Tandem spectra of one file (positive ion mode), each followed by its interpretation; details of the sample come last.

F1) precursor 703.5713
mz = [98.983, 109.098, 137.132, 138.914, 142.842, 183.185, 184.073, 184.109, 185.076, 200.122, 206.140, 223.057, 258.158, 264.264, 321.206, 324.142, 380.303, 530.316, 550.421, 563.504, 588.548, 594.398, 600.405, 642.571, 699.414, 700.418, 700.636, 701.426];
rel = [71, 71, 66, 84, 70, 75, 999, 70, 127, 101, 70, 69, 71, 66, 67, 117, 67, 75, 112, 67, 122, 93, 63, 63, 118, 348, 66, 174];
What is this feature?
Level 3: SM 34:1;O2 | C39H79N2O6P | [M+H]+. Retention time: 11.1 min.
Fragment ions: 588.548 = C35H75NO3P+ | 550.421 = C29H61NO6P+ | 184.109 = C6H19NO3P+ | 184.073 = C5H15NO4P+ | 183.185 = C11H23N2+ | 137.132 = C10H17+ | 98.983 = H4O4P+

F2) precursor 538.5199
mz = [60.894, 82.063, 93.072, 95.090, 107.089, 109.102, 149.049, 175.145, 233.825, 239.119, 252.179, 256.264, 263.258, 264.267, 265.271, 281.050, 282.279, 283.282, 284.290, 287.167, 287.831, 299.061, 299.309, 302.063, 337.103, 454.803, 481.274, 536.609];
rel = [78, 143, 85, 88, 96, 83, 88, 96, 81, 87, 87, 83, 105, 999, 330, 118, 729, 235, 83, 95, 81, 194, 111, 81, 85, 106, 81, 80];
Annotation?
Lipid: Cer 18:1;O2/16:0 (C34H67NO3, [M+H]+). Retention time: 11.5 min.
Fragment ions: 282.279 = C18H36NO+ | 264.267 = C18H34N+ | 256.264 = C16H34NO+ | 109.102 = C8H13+

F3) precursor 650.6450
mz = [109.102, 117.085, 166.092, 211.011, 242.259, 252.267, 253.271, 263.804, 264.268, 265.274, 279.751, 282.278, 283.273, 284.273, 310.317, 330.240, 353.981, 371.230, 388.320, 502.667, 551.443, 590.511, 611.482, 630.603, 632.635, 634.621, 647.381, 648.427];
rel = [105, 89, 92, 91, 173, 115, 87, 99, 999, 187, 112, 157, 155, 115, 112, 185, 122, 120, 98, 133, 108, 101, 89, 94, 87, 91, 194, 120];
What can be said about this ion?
Head-group and chain ions give ceramide: Cer 18:1;O2/24:0, C42H83NO3, [M+H]+. Retention time: 12.7 min.
Fragment ions: 632.635 = C42H82NO2+ loss of H2O | 282.278 = C18H36NO+ | 264.268 = C18H34N+ | 252.267 = C17H34N+ | 109.102 = C8H13+

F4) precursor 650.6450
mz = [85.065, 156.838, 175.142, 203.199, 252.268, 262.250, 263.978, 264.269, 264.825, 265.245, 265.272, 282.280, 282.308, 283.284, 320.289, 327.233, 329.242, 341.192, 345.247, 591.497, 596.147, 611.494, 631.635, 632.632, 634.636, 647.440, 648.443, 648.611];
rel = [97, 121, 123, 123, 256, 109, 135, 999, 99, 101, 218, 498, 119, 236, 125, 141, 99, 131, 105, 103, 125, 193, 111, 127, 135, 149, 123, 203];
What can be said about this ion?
Level 3: Cer 18:1;O2/24:0 | C42H83NO3 | [M+H]+. Retention time: 12.7 min.
Fragment ions: 632.632 = C42H82NO2+ loss of H2O | 282.280 = C18H36NO+ | 264.269 = C18H34N+ | 252.268 = C17H34N+ | 203.199 = C12H27O2+ | 85.065 = C5H9O+

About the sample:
Source given for the study: Homo sapiens
Mass spectrometer: maXis
Preparation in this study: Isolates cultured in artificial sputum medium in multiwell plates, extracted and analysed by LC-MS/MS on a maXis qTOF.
Material: culture
Medium: artificial sputum medium
Data set: CF Strains ASM Media
Keywords: Cystic Fibrosis, isolates, pathogen
Accession: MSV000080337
